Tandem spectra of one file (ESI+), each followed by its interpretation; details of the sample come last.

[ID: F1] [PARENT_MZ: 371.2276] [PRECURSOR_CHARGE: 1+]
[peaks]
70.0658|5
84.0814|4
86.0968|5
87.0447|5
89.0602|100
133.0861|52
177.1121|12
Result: Best structure, with high confidence: Octaethylene glycol, OCCOCCOCCOCCOCCOCCOCCOCCO (C16H34O9, [M+H]+). Estimated probability 0.91. Retention 2.5 min.
Peak formulas, by exact mass: m/z 87.0447 C4H7O2+; m/z 89.0602 C4H9O2+ (*CCOCCO); m/z 133.0861 C6H13O3+ (*CCOCCOCCO); m/z 177.1121 C8H17O4+ (*CCOCCOCCOCCO)
Ranked candidates for C16H34O9 [M+H]+: Octaethylene glycol, OCCOCCOCCOCCOCCOCCOCCOCCO: 0.91; something else: 0.09

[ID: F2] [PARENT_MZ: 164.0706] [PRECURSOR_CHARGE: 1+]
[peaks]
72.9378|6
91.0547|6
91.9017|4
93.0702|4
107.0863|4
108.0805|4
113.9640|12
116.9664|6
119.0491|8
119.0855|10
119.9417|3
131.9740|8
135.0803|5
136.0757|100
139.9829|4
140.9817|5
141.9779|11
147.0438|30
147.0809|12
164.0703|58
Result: The ion is C9H10NO2+. Estimated probability 0.98. Retention 2.6 min.
Peak formulas, by exact mass: m/z 91.0547 C7H7+ (C2H3NO2 lost); m/z 119.0491 C8H7O+ (CH3NO lost); m/z 136.0757 C8H10NO+ (CO lost); m/z 147.0438 C9H7O2+ (NH3 lost); m/z 164.0703 precursor
Ranked candidates for C9H11NO3 [M+H-H2O]+: Tyrosine, NC(Cc1ccc(O)cc1)C(=O)O: 0.15; 2-(2-imino-6-oxocyclohexylidene)propanoic acid, CC(C(=O)O)=C1C(=N)CCCC1=O: 0.05; CC(=O)c1c(CO)cnc(C)c1O: 0.04; 3-Hydroxyphenylalanine, NC(Cc1cccc(O)c1)C(=O)O: 0.03; something else: 0.73

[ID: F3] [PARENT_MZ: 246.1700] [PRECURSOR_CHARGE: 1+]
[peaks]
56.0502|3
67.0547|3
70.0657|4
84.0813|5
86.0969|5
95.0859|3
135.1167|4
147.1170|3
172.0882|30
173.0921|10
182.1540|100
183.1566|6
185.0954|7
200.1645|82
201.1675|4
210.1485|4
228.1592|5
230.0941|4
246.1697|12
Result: The ion is C12H24NO4+. Estimated probability 1.00. Retention 2.8 min.
Peak formulas, by exact mass: m/z 84.0813 C5H10N+; m/z 86.0969 C5H12N+; m/z 182.1540 C11H20NO+ (CH2O2 + H2O lost); m/z 200.1645 C11H22NO2+ (CH2O2 lost); m/z 228.1592 C12H22NO3+ (H2O lost); m/z 246.1697 precursor

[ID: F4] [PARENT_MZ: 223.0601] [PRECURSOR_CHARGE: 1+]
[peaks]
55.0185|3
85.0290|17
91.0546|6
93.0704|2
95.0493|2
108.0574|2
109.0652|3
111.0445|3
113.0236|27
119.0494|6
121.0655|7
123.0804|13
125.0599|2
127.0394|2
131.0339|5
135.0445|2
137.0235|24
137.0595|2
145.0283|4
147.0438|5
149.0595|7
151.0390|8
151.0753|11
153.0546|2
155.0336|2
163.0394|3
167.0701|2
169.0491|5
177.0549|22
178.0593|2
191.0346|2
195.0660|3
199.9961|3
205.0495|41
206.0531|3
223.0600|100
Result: C11H11O5+; most likely C11H10O5 as [M+H]+. No structure assigned. Estimated probability 0.88. Retention 2.4 min.
Peak formulas, by exact mass: m/z 55.0185 C3H3O+; m/z 85.0290 C4H5O2+; m/z 91.0546 C7H7+; m/z 93.0704 C7H9+; m/z 95.0493 C6H7O+; m/z 109.0652 C7H9O+; m/z 111.0445 C6H7O2+; m/z 113.0236 C5H5O3+; m/z 119.0494 C8H7O+; m/z 121.0655 C8H9O+; m/z 123.0804 C8H11O+ (C3O4 lost); m/z 125.0599 C7H9O2+ (C4H2O3 lost); m/z 127.0394 C6H7O3+ (C5H4O2 lost); m/z 131.0339 C5H7O4+ (C6H4O lost); m/z 135.0445 C8H7O2+ (C3H4O3 lost); m/z 137.0235 C7H5O3+ (C4H6O2 lost); m/z 137.0595 C8H9O2+ (C3H2O3 lost); m/z 145.0283 C9H5O2+ (C2H6O3 lost); m/z 147.0438 C9H7O2+ (C2H4O3 lost); m/z 149.0595 C9H9O2+ (C2H2O3 lost); m/z 151.0390 C8H7O3+ (C3H4O2 lost); m/z 151.0753 C9H11O2+ (C2O3 lost); m/z 153.0546 C8H9O3+ (C3H2O2 lost); m/z 155.0336 C7H7O4+ (C4H4O lost); m/z 163.0394 C9H7O3+ (C2H4O2 lost); m/z 167.0701 C9H11O3+ (C2O2 lost); m/z 169.0491 C8H9O4+ (C3H2O lost); m/z 177.0549 C10H9O3+ (CH2O2 lost); m/z 191.0346 C10H7O4+ (CH4O lost); m/z 195.0660 C10H11O4+ (CO lost); m/z 205.0495 C11H9O4+ (H2O lost); m/z 223.0600 precursor
Ranked candidates for C11H10O5 [M+H]+: 8-ethylidene-4-methoxypyrano[4,3-b]pyran-2,5-dione, CC=C1COC(=O)c2c(OC)cc(=O)oc21: 0.07; Microsphaerophthalide B, COc1c(C)c(O)c2c(c1C=O)COC2=O: 0.05; something else: 0.88

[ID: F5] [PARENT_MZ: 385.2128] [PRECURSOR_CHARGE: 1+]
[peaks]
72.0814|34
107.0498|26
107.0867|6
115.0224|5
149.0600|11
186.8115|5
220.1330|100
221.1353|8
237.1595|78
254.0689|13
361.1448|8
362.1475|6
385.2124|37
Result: The ion is C22H29N2O4+. Estimated probability 0.98. Retention 3.3 min.
Peak formulas, by exact mass: m/z 72.0814 C4H10N+; m/z 107.0498 C7H7O+; m/z 107.0867 C8H11+; m/z 149.0600 C9H9O2+; m/z 220.1330 C13H18NO2+; m/z 237.1595 C13H21N2O2+; m/z 254.0689 C14H10N2O3+•; m/z 385.2124 precursor

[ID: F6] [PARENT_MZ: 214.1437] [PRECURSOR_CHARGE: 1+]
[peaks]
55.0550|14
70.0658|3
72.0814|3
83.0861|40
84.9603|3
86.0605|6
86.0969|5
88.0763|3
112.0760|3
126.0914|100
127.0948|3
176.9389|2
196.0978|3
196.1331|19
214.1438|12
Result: The ion is C11H20NO3+. Estimated probability 1.00. Retention 2.8 min.
Peak formulas, by exact mass: m/z 55.0550 C4H7+; m/z 83.0861 C6H11+; m/z 86.0605 C4H8NO+; m/z 86.0969 C5H12N+; m/z 126.0914 C7H12NO+ (C4H8O2 lost); m/z 196.1331 C11H18NO2+ (H2O lost); m/z 214.1438 precursor

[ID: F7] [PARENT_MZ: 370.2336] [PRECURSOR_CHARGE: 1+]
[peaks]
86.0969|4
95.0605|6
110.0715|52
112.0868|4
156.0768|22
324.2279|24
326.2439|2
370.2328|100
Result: Best ion formula, uncertain: C18H32N3O5+. Likely class: Carboxylic acids and derivatives. Estimated probability 0.84. Retention 2.6 min.
Peak formulas, by exact mass: m/z 86.0969 C5H12N+; m/z 95.0605 C5H7N2+; m/z 110.0715 C5H8N3+; m/z 112.0868 C5H10N3+; m/z 156.0768 C6H10N3O2+; m/z 324.2279 C17H30N3O3+ (CH2O2 lost); m/z 326.2439 C17H32N3O3+ (CO2 lost); m/z 370.2328 precursor

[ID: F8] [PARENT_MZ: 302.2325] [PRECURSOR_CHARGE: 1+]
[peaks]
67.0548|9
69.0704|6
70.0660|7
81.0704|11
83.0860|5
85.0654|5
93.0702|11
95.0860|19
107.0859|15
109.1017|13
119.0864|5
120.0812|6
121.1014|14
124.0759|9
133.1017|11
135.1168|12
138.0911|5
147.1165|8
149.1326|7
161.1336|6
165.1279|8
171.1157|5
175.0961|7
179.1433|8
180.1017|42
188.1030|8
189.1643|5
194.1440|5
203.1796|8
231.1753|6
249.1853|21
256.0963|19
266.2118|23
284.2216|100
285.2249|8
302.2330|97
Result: Best ion formula, uncertain: C16H32NO4+. Estimated probability 0.78. Retention 3.1 min.
Peak formulas, by exact mass: m/z 67.0548 C5H7+; m/z 69.0704 C5H9+; m/z 70.0660 C4H8N+; m/z 81.0704 C6H9+; m/z 83.0860 C6H11+; m/z 85.0654 C5H9O+; m/z 93.0702 C7H9+; m/z 95.0860 C7H11+; m/z 107.0859 C8H11+; m/z 109.1017 C8H13+; m/z 119.0864 C9H11+; m/z 120.0812 C8H10N+; m/z 121.1014 C9H13+; m/z 124.0759 C7H10NO+; m/z 133.1017 C10H13+; m/z 135.1168 C10H15+; m/z 138.0911 C8H12NO+; m/z 147.1165 C11H15+; m/z 149.1326 C11H17+; m/z 161.1336 C12H17+; m/z 165.1279 C11H17O+; m/z 175.0961 C8H15O4+; m/z 189.1643 C14H21+; m/z 203.1796 C15H23+ (CH9NO4 lost); m/z 231.1753 C16H23O+ (H9NO3 lost); m/z 249.1853 C16H25O2+ (2 H2O + NH3 lost); m/z 266.2118 C16H28NO2+ (2 H2O lost); m/z 284.2216 C16H30NO3+ (H2O lost); m/z 302.2330 precursor

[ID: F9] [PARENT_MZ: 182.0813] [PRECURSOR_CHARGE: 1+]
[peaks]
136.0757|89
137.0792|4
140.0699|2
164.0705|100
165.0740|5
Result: C9H12NO3+; most likely C9H11NO3 as [M+H]+. No structure assigned. Estimated probability 0.86. Retention 2.8 min.
Peak formulas, by exact mass: m/z 136.0757 C8H10NO+ (CH2O2 lost); m/z 164.0705 C9H10NO2+ (H2O lost)
Ranked candidates for C9H11NO3 [M+H]+: Tyrosine, NC(Cc1ccc(O)cc1)C(=O)O: 0.13; something else: 0.87

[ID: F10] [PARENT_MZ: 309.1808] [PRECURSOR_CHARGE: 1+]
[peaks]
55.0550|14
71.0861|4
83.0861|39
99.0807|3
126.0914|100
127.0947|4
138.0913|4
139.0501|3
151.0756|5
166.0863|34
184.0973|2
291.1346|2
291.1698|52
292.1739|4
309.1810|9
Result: Level 4: C16H24N2O4 | [M+H]+. Retention 3.1 min.
Peak formulas, by exact mass: m/z 55.0550 C4H7+; m/z 83.0861 C6H11+; m/z 126.0914 C7H12NO+; m/z 138.0913 C8H12NO+; m/z 151.0756 C9H11O2+; m/z 166.0863 C9H12NO2+; m/z 291.1698 C16H23N2O3+ (H2O lost); m/z 309.1810 precursor

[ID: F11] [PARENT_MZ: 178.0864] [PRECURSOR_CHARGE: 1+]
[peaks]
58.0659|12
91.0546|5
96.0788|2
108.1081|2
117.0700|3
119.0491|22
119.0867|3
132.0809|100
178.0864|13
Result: C10H12NO2+; most likely C10H11NO2 as [M+H]+. No structure assigned. Estimated probability 0.95. Retention 2.6 min.
Peak formulas, by exact mass: m/z 58.0659 C3H8N+; m/z 91.0546 C7H7+ (C3H5NO2 lost); m/z 119.0491 C8H7O+ (C2H5NO lost); m/z 132.0809 C9H10N+ (CH2O2 lost); m/z 178.0864 precursor
Ranked candidates for C10H11NO2 [M+H]+: 1,2,3,4-Tetrahydroisoquinoline-3-carboxylic acid, O=C(O)C1Cc2ccccc2CN1: 0.12; O=C(O)C1NCCc2ccccc21: 0.03; something else: 0.85

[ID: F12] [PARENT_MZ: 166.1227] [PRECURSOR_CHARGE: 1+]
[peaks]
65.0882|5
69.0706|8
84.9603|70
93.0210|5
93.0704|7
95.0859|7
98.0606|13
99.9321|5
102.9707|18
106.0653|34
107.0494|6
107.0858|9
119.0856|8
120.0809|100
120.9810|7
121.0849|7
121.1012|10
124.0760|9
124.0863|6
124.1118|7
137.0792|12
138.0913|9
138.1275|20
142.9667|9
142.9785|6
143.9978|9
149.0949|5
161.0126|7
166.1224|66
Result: The ion is C10H16NO+. Estimated probability 1.00. Retention 3.0 min.
Peak formulas, by exact mass: m/z 69.0706 C5H9+ (C5H7NO lost); m/z 93.0704 C7H9+ (C3H7NO lost); m/z 95.0859 C7H11+ (C3H5NO lost); m/z 98.0606 C5H8NO+ (C5H8 lost); m/z 106.0653 C7H8N+ (C3H8O lost); m/z 107.0494 C7H7O+ (C3H9N lost); m/z 107.0858 C8H11+ (C2H5NO lost); m/z 119.0856 C9H11+ (CH5NO lost); m/z 120.0809 C8H10N+ (C2H6O lost); m/z 121.1012 C9H13+ (CH3NO lost); m/z 124.0760 C7H10NO+ (C3H6 lost); m/z 124.1118 C8H14N+ (C2H2O lost); m/z 138.0913 C8H12NO+ (C2H4 lost); m/z 138.1275 C9H16N+ (CO lost); m/z 166.1224 precursor

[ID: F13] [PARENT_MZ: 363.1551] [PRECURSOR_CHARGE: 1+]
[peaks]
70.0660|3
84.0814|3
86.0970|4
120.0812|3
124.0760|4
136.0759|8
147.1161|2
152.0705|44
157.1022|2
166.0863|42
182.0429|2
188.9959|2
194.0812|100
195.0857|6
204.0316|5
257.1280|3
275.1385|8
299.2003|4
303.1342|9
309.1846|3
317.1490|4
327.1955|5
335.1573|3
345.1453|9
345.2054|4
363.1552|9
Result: Best ion formula, uncertain: C18H23N2O6+. Estimated probability 0.50. Retention 2.9 min.
Peak formulas, by exact mass: m/z 86.0970 C5H12N+; m/z 124.0760 C7H10NO+; m/z 136.0759 C8H10NO+; m/z 152.0705 C8H10NO2+; m/z 166.0863 C9H12NO2+; m/z 194.0812 C10H12NO3+; m/z 275.1385 C15H19N2O3+ (C3H4O3 lost); m/z 303.1342 C16H19N2O4+ (C2H4O2 lost); m/z 345.1453 C18H21N2O5+ (H2O lost); m/z 363.1552 precursor

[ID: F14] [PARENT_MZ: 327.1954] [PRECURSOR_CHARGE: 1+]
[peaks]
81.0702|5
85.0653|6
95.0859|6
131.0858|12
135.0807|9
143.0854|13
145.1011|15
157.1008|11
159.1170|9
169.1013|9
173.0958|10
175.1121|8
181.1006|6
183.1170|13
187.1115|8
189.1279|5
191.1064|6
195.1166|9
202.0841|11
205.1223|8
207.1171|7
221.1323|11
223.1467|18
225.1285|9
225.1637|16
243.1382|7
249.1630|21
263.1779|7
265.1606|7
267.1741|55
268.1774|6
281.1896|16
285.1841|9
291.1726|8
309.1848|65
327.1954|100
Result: The ion is C21H27O3+. Estimated probability 1.00. Retention 3.2 min.
Peak formulas, by exact mass: m/z 81.0702 C6H9+; m/z 85.0653 C5H9O+; m/z 95.0859 C7H11+; m/z 131.0858 C10H11+; m/z 135.0807 C9H11O+; m/z 143.0854 C11H11+; m/z 145.1011 C11H13+; m/z 157.1008 C12H13+; m/z 159.1170 C12H15+; m/z 169.1013 C13H13+; m/z 173.0958 C12H13O+; m/z 175.1121 C12H15O+; m/z 181.1006 C14H13+; m/z 183.1170 C14H15+; m/z 187.1115 C13H15O+; m/z 189.1279 C13H17O+; m/z 191.1064 C12H15O2+; m/z 195.1166 C15H15+; m/z 205.1223 C13H17O2+; m/z 207.1171 C16H15+; m/z 221.1323 C17H17+; m/z 225.1285 C16H17O+; m/z 225.1637 C17H21+; m/z 243.1382 C16H19O2+ (C5H8O lost); m/z 267.1741 C19H23O+ (C2H4O2 lost); m/z 281.1896 C20H25O+ (CH2O2 lost); m/z 309.1848 C21H25O2+ (H2O lost); m/z 327.1954 precursor

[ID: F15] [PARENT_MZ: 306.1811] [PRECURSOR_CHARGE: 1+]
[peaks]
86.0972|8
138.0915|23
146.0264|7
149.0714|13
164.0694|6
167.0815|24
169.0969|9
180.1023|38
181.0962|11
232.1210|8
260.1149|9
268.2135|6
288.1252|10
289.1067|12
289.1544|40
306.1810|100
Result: Best ion formula, uncertain: C16H24N3O3+. Estimated probability 0.81. Retention 2.9 min.
Peak formulas, by exact mass: m/z 86.0972 C5H12N+; m/z 138.0915 C8H12NO+; m/z 149.0714 C8H9N2O+; m/z 167.0815 C8H11N2O2+; m/z 169.0969 C8H13N2O2+; m/z 180.1023 C10H14NO2+; m/z 232.1210 C13H16N2O2+•; m/z 260.1149 C14H16N2O3+•; m/z 289.1544 C16H21N2O3+ (NH3 lost); m/z 306.1810 precursor

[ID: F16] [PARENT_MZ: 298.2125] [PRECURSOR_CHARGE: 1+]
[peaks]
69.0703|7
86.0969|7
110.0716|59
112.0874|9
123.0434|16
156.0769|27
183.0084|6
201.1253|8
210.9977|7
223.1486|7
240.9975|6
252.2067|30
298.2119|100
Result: C15H28N3O3+; most likely C15H27N3O3 as [M+H]+. No structure assigned. Estimated probability 0.71. Retention 2.5 min.
Peak formulas, by exact mass: m/z 69.0703 C5H9+; m/z 86.0969 C5H12N+; m/z 110.0716 C5H8N3+; m/z 112.0874 C5H10N3+; m/z 123.0434 C7H7O2+; m/z 156.0769 C6H10N3O2+; m/z 252.2067 C14H26N3O+ (CH2O2 lost); m/z 298.2119 precursor

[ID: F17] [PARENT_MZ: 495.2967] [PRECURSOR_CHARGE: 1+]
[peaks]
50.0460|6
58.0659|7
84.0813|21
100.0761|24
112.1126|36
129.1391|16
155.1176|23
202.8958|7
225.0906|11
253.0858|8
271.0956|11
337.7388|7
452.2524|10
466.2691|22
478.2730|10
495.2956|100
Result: C28H39N4O4+; most likely C28H38N4O4 as [M+H]+. No structure assigned. Estimated probability 0.90. Retention 2.5 min.
Peak formulas, by exact mass: m/z 58.0659 C3H8N+; m/z 84.0813 C5H10N+; m/z 100.0761 C5H10NO+; m/z 112.1126 C7H14N+; m/z 129.1391 C7H17N2+; m/z 155.1176 C8H15N2O+; m/z 225.0906 C15H13O2+; m/z 253.0858 C16H13O3+; m/z 271.0956 C14H13N3O3+•; m/z 466.2691 C27H36N3O4+ (CH3N lost); m/z 495.2956 precursor
Ranked candidates for C28H38N4O4 [M+H]+: O=C1CC2NCCCNCCCCN(CCCN1)C(=O)CCc1ccc(O)c(c1)Oc1ccc2cc1 (in silico): 0.13; O=C1CC(c2ccc(O)cc2)NCCCNCCCCN(C(=O)C=Cc2ccc(O)cc2)CCCN1: 0.03; something else: 0.84

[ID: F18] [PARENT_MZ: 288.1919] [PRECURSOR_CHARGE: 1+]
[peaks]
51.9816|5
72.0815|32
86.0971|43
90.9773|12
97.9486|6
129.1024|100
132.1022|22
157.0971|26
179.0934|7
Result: C13H26N3O4+; most likely C13H25N3O4 as [M+H]+. No structure assigned. Estimated probability 0.98. Retention 2.1 min.
Peak formulas, by exact mass: m/z 72.0815 C4H10N+; m/z 86.0971 C5H12N+; m/z 129.1024 C6H13N2O+; m/z 132.1022 C6H14NO2+; m/z 157.0971 C7H13N2O2+
Ranked candidates for C13H25N3O4 [M+H]+: Gly-Val-Leu, CC(C)CC(NC(=O)C(NC(=O)CN)C(C)C)C(=O)O: 0.32; Gly-Val-Ile, CCC(C)C(NC(=O)C(NC(=O)CN)C(C)C)C(=O)O: 0.07; something else: 0.61

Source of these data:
Species: Rattus norvegicus
Mass spectrometer: Q Exactive
Preparation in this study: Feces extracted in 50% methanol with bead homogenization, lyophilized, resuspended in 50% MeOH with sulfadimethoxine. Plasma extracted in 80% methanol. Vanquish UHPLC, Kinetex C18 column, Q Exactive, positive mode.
Treatment: control diet
Material: feces
Strain: Sprague Dawley
Time: time point 3
Sleep: ad libitum
Method: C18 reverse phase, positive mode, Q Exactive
Latitude and longitude as deposited: 42.06 N, 87.67 W
Extract: methanol-water methanol-water (1:1)
Study: ONR Primary - Stool and Plasma
